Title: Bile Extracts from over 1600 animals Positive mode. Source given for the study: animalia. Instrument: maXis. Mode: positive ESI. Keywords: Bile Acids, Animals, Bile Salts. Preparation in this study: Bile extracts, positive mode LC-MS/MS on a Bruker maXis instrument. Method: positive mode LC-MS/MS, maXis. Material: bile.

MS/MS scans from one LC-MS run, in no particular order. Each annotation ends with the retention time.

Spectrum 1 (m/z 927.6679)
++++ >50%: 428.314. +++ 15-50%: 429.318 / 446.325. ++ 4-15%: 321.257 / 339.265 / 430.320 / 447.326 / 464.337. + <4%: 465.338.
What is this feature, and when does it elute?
Composition C54H91N2O10+; not identified further. (p = 0.99). Retention time: 5.5 min.
Annotated peaks: 339.265 = C19H35N2O3+
Ranked candidates for C27H45NO5 [2M+H]+: COC(=O)CNC(=O)CCC(C)C1CCC2C3C(O)CC4CC(O)CCC4(C)C3CCC12C 0.13; Sarcoursodeoxycholic acid, CC(CCC(=O)N(C)CC(=O)O)C1CCC2C3C(O)CC4CC(O)CCC4(C)C3CCC12C 0.10; Ala-HDCA, CC(NC(=O)CCC(C)C1CCC2C3CC(O)C4CC(O)CCC4(C)C3CCC12C)C(=O)O (in silico) 0.07; Alanine conjugated chenodeoxycholic acid, CC(NC(=O)CCC(C)C1CCC2C3C(O)CC4CC(O)CCC4(C)C3CCC12C)C(=O)O 0.05; none of these 0.65

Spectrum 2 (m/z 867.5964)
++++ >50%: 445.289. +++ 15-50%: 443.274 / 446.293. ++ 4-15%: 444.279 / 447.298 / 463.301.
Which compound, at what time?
Composition C50H84NaO10+; not identified further. Class: Steroids and steroid derivatives. (p = 1.00). Retention time: 5.5 min.

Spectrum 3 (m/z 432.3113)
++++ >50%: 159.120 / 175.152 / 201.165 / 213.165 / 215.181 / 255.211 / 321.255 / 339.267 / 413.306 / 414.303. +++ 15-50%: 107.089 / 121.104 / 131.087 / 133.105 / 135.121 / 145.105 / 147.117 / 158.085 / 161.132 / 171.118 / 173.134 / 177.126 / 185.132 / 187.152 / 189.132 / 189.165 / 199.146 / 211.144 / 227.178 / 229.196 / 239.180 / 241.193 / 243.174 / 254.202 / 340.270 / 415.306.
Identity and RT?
Composition C26H42NO4+; not identified further. Possibly formed in the source. (p = 0.99). Retention time: 5.0 min.
Annotated peaks: 414.303 = C26H40NO3+ loss of H2O; 339.267 = C24H35O+ loss of C2H7NO3; 255.211 = C19H27+; 243.174 = C17H23O+; 239.180 = C18H23+; 229.196 = C17H25+; 227.178 = C17H23+; 215.181 = C16H23+; 213.165 = C16H21+; 201.165 = C15H21+; 189.165 = C14H21+; 185.132 = C14H17+; 177.126 = C12H17O+; 173.134 = C13H17+; 171.118 = C13H15+; 161.132 = C12H17+; 147.117 = C11H15+; 131.087 = C10H11+

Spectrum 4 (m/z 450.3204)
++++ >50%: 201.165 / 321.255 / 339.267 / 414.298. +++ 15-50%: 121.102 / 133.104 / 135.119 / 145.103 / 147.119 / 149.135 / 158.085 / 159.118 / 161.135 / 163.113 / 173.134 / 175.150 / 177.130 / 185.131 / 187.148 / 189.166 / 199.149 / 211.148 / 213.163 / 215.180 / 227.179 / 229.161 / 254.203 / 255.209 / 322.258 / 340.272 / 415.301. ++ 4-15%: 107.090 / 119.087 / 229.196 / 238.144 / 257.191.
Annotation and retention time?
Composition C26H44NO5+; not identified further. Class: Steroids and steroid derivatives. Possibly formed in the source. (p = 1.00). Retention time: 5.0 min.
Annotated peaks: 414.298 = C26H40NO3+ loss of 2 H2O; 339.267 = C24H35O+; 257.191 = C18H25O+; 238.144 = C13H20NO3+; 229.196 = C17H25+; 229.161 = C16H21O+; 227.179 = C17H23+; 215.180 = C16H23+; 213.163 = C16H21+; 211.148 = C16H19+; 201.165 = C15H21+; 199.149 = C15H19+; 189.166 = C14H21+; 187.148 = C14H19+; 185.131 = C14H17+; 175.150 = C13H19+; 173.134 = C13H17+; 163.113 = C11H15O+; 159.118 = C12H15+; 145.103 = C11H13+; 135.119 = C10H15+; 121.102 = C9H13+; 119.087 = C9H11+

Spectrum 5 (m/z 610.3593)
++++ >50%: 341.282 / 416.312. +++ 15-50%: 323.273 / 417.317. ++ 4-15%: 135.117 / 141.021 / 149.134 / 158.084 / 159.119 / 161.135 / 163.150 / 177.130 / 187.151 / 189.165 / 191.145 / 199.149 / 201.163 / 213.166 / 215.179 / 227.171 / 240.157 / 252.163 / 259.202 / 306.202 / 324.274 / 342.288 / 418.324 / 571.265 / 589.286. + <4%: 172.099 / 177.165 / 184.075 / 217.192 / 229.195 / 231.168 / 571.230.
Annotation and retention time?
Composition C32H52NO10+; not identified further. Class: Steroids and steroid derivatives. (p = 1.00). Retention time: 5.0 min.
Annotated peaks: 341.282 = C24H37O+; 323.273 = C24H35+; 215.179 = C16H23+; 213.166 = C16H21+; 201.163 = C15H21+; 199.149 = C15H19+; 191.145 = C13H19O+; 189.165 = C14H21+; 149.134 = C11H17+; 135.117 = C10H15+

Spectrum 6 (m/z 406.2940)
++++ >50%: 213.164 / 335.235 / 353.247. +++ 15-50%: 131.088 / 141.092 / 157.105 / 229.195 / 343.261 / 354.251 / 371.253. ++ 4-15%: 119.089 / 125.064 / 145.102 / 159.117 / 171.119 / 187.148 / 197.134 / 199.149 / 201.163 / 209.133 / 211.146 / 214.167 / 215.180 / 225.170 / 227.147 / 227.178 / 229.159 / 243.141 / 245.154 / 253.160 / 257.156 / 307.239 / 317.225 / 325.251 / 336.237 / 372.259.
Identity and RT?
Likely formula C24H36O4 ([M+NH4]+, ion C24H40NO4+). (p = 0.90). Retention time: 4.5 min.
Annotated peaks: 353.247 = C24H33O2+ loss of 2 H2O + NH3; 343.261 = C23H35O2+ loss of CH5NO2; 335.235 = C24H31O+ loss of H9NO3; 325.251 = C23H33O+ loss of CH7NO3; 317.225 = C24H29+ loss of H11NO4; 245.154 = C16H21O2+; 229.195 = C17H25+; 229.159 = C16H21O+; 227.178 = C17H23+; 215.180 = C16H23+; 213.164 = C16H21+; 209.133 = C16H17+; 201.163 = C15H21+; 199.149 = C15H19+; 197.134 = C15H17+; 187.148 = C14H19+; 171.119 = C13H15+; 159.117 = C12H15+; 145.102 = C11H13+; 141.092 = C8H13O2+
Ranked candidates: 3,12-Diketocholanic acid, CC(CCC(=O)O)C1CCC2C3CCC4CC(=O)CCC4(C)C3CC(=O)C12C as [M+NH4]+ 0.11; CC(CCC(N)=O)C1CCC2C3C(O)CC4CC(O)CCC4(C)C3CC(=O)C12C as [M+H]+ 0.04; none of these 0.85

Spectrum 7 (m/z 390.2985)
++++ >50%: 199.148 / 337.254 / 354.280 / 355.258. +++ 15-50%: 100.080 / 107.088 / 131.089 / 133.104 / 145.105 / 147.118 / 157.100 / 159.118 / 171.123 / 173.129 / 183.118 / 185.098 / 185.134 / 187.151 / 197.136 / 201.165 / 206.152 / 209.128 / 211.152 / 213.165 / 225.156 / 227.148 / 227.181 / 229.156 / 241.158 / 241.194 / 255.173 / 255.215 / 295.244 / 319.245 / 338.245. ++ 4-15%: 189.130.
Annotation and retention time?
Composition C24H40NO3+; not identified further. Class: Steroids and steroid derivatives. (p = 0.97). Retention time: 4.6 min.
Annotated peaks: 354.280 = C24H36NO+ loss of 2 H2O; 337.254 = C24H33O+ loss of 2 H2O + NH3; 319.245 = C24H31+ loss of H9NO3; 295.244 = C22H31+ loss of C2H9NO3; 241.194 = C18H25+; 227.181 = C17H23+; 213.165 = C16H21+; 201.165 = C15H21+; 199.148 = C15H19+; 185.134 = C14H17+; 185.098 = C13H13O+; 183.118 = C14H15+; 159.118 = C12H15+; 157.100 = C12H13+; 147.118 = C11H15+

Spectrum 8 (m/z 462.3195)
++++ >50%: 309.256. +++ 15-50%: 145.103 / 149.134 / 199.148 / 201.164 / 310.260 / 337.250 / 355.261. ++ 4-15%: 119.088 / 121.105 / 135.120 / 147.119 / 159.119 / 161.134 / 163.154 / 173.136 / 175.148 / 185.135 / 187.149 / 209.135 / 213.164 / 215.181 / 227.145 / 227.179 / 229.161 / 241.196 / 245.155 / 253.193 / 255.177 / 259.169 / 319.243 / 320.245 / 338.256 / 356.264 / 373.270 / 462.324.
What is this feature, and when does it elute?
Composition C27H44NO5+; not identified further. Class: Steroids and steroid derivatives. (p = 1.00). Retention time: 5.2 min.
Annotated peaks: 462.324 = precursor; 355.261 = C24H35O2+; 319.243 = C24H31+; 309.256 = C23H33+; 259.169 = C17H23O2+; 255.177 = C18H23O+; 245.155 = C16H21O2+; 241.196 = C18H25+; 229.161 = C16H21O+; 227.179 = C17H23+; 227.145 = C16H19O+; 215.181 = C16H23+; 213.164 = C16H21+; 209.135 = C16H17+; 201.164 = C15H21+; 199.148 = C15H19+; 187.149 = C14H19+; 175.148 = C13H19+; 161.134 = C12H17+; 149.134 = C11H17+; 145.103 = C11H13+
